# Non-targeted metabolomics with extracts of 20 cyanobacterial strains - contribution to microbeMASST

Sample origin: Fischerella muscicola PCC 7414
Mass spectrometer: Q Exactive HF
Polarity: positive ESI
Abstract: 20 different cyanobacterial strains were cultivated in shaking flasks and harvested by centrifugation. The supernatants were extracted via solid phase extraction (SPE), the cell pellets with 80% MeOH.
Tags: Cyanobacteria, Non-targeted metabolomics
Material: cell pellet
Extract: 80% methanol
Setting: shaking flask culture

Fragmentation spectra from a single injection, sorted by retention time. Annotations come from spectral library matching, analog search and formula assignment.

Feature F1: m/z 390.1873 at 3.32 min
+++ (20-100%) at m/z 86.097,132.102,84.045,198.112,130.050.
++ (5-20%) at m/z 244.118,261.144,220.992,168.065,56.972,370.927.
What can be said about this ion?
Fragment formulas: 132.102 C6H14NO2+, 130.050 C5H8NO3+, 86.097 C5H12N+, 84.045 C4H6NO+. Likely formula C16H27N3O8 ([M+H]+, ion C16H28N3O8+). (p = 0.99).
Chance of each structure for C16H27N3O8 [M+H]+: CC(C)CC(NC(=O)CCC(NC(=O)CCC(N)C(=O)O)C(=O)O)C(=O)O (in silico) (0.19); other (0.81)

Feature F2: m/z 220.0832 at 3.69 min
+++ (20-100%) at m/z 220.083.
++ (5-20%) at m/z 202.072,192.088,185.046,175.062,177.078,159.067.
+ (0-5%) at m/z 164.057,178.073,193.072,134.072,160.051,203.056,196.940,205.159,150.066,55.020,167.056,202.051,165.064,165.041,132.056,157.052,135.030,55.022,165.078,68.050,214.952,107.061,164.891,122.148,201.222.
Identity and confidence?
Peaks explained: 202.072 C9H8N5O+, 192.088 C8H10N5O+. Level 2: C9H9N5O2 | [M+H]+ | CCC(=O)c1cnc2[nH]c(N)nc(=O)c2n1

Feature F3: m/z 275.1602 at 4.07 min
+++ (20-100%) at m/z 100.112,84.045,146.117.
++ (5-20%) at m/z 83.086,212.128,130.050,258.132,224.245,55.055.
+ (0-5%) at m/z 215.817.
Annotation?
Main product ions: 100.112 C6H14N+, 84.045 C4H6NO+. Likely formula C12H22N2O5 ([M+H]+, ion C12H23N2O5+). Class: Carboxylic acids and derivatives. (p = 0.99).
Chance of each structure for C12H22N2O5 [M+H]+: CCCCCC(NC(=O)CCC(N)C(=O)O)C(=O)O (in silico) (0.11); other (0.89)

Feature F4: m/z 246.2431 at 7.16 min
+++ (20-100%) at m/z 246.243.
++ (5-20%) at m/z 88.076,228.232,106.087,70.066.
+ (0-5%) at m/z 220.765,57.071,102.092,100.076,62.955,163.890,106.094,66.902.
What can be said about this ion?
Fragment formulas: 228.232 C14H30NO+, 57.071 C4H9+. Ion formula C14H32NO2+; adduct and structure open. (p = 1.00)

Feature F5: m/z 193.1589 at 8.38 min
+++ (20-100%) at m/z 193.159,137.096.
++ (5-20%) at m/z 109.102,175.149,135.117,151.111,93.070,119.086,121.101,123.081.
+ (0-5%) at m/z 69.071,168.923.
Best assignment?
Assigned ions: 175.149 C13H19+, 137.096 C9H13O+, 109.102 C8H13+. Likely formula C13H20O ([M+H]+, ion C13H21O+). (p = 0.79).
Chance of each structure for C13H20O [M+H]+: Ionone, CC(=O)C=CC1C(C)=CCCC1(C)C (0.42); 3,5,5-trimethyl-6-(2-methylprop-1-enyl)cyclohex-3-en-1-one, CC(C)=CC1C(=O)CC(C)=CC1(C)C (0.04); other (0.54)

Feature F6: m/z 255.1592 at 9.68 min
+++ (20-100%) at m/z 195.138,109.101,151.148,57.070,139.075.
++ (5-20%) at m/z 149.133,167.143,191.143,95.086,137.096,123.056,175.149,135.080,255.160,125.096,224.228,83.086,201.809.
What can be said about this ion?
Assigned ions: 195.138 C12H19O2+, 151.148 C11H19+, 109.101 C8H13+, 57.070 C4H9+. Ion formula C14H23O4+; adduct and structure open. (p = 0.99)

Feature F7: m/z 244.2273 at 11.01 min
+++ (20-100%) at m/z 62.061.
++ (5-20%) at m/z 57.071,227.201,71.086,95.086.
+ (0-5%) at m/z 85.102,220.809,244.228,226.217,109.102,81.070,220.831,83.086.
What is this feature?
Level 2: N-lauroylethanolamine | C14H29NO2 | [M+H]+ | CCCCCCCCCCCC(=O)NCCO The spectrum does not place double bonds or branches.

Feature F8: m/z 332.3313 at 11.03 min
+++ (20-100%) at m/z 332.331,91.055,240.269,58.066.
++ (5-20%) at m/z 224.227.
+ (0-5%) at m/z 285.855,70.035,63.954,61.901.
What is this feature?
Fragments: 240.269 C16H34N+, 91.055 C7H7+. [M]+ of C23H42N: Benzyl-dimethyl-tetradecylammonium, CCCCCCCCCCCCCC[N+](C)(C)Cc1ccccc1, or an isomer much like it. Class: Benzene and substituted derivatives. (p = 0.95).
Chance of each structure for C23H42N [M]+: Benzyl-dimethyl-tetradecylammonium, CCCCCCCCCCCCCC[N+](C)(C)Cc1ccccc1 (0.95); other (0.05)

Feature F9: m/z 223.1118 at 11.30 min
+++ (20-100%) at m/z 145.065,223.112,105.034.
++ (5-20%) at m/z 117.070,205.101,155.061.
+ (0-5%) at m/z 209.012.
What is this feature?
Assigned ions: 205.101 C16H13+, 145.065 C10H9O+, 117.070 C9H9+, 105.034 C7H5O+. Likely formula C16H14O ([M+H]+, ion C16H15O+). (p = 0.95).
Chance of each structure for C16H14O [M+H]+: 4-phenyl-3,4-dihydro-2H-naphthalen-1-one, O=C1CCC(c2ccccc2)c2ccccc21 (0.09); Dypnone, CC(=CC(=O)c1ccccc1)c1ccccc1 (0.07); other (0.84)

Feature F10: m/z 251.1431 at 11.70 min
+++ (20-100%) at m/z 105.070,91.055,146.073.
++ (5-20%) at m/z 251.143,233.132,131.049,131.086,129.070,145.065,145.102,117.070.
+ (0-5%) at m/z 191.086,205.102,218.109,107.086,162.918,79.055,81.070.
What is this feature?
Fragments: 233.132 C18H17+, 131.049 C9H7O+, 105.070 C8H9+, 91.055 C7H7+. Likely formula C18H18O ([M+H]+, ion C18H19O+). (p = 0.71)

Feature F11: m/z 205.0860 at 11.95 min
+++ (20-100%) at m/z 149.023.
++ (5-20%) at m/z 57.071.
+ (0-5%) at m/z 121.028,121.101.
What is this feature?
Peaks explained: 149.023 C8H5O3+, 57.071 C4H9+. Ion formula C12H13O3+; adduct and structure open. (p = 1.00)

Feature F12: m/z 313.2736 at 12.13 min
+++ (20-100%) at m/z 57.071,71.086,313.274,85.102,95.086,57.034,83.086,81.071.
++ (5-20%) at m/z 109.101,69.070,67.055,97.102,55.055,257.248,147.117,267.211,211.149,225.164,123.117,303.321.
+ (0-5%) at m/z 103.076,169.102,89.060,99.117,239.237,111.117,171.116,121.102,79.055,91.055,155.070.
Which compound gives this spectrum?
Fragments: 85.102 C6H13+, 71.086 C5H11+, 57.071 C4H9+. Ion formula C19H37O3+; adduct and structure open. Class: Glycerolipids. (p = 1.00)

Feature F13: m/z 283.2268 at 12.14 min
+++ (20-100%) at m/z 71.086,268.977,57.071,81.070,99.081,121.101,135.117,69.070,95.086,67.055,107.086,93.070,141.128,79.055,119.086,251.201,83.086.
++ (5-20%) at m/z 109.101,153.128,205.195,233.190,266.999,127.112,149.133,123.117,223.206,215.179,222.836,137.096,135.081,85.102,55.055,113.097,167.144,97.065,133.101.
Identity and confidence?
Assigned ions: 71.086 C5H11+, 57.071 C4H9+. Ion formula C17H31O3+; adduct and structure open. (p = 0.98)

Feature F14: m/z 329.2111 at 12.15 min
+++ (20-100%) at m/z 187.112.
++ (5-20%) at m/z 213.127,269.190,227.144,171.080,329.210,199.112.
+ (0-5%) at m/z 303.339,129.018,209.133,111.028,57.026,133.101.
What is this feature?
Main product ions: 269.190 C19H25O+, 227.144 C16H19O+, 213.127 C15H17O+, 199.112 C14H15O+, 187.112 C13H15O+, 171.080 C12H11O+. Ion formula C21H29O3+; adduct and structure open. (p = 1.00)

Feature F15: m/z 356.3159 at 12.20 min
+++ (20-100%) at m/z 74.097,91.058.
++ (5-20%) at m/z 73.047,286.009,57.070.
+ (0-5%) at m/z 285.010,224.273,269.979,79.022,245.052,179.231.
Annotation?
Peaks explained: 74.097 C4H12N+, 57.070 C4H9+. Ion formula C21H42NO3+; adduct and structure open. (p = 0.99)

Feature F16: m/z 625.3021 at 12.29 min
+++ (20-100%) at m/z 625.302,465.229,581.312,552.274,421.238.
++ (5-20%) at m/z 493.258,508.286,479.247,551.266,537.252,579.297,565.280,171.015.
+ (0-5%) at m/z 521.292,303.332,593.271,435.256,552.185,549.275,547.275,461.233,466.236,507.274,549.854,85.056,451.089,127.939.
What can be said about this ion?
Assigned ions: 581.312 C35H41N4O4+, 508.286 C34H38NO3+, 479.247 C30H31N4O2+, 421.238 C27H33O4+. Likely formula C36H40N4O6 ([M+H]+, ion C36H41N4O6+). Class: Tetrapyrroles and derivatives. (p = 0.97).
Chance of each structure for C36H40N4O6 [M+H]+: C=Cc1c(C)c2cc3nc(c(CC(=O)OC)c4nc(cc5[nH]c(cc1[nH]2)c(C)c5CC)C(C)=C4C(=O)O)C(CCC(=O)OC)C3C (0.22); other (0.78)

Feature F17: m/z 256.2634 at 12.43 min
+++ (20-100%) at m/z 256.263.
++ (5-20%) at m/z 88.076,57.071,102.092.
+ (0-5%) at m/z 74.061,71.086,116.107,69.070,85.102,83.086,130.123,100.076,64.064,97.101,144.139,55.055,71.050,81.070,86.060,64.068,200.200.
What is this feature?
Fragment formulas: 88.076 C4H10NO+, 57.071 C4H9+. Level 2: Palmitamide | C16H33NO | [M+H]+ | CCCCCCCCCCCCCCCC(N)=O Branching and double-bond position are not determined by this spectrum.

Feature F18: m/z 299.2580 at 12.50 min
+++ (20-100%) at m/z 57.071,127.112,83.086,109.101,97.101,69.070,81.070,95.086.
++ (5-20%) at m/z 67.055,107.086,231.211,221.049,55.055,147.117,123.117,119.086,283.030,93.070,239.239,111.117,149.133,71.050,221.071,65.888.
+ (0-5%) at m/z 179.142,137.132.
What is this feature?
Fragments: 127.112 C8H15O+, 57.071 C4H9+. Likely formula C18H34O3 ([M+H]+, ion C18H35O3+). Class: Fatty Acyls. (p = 0.73)
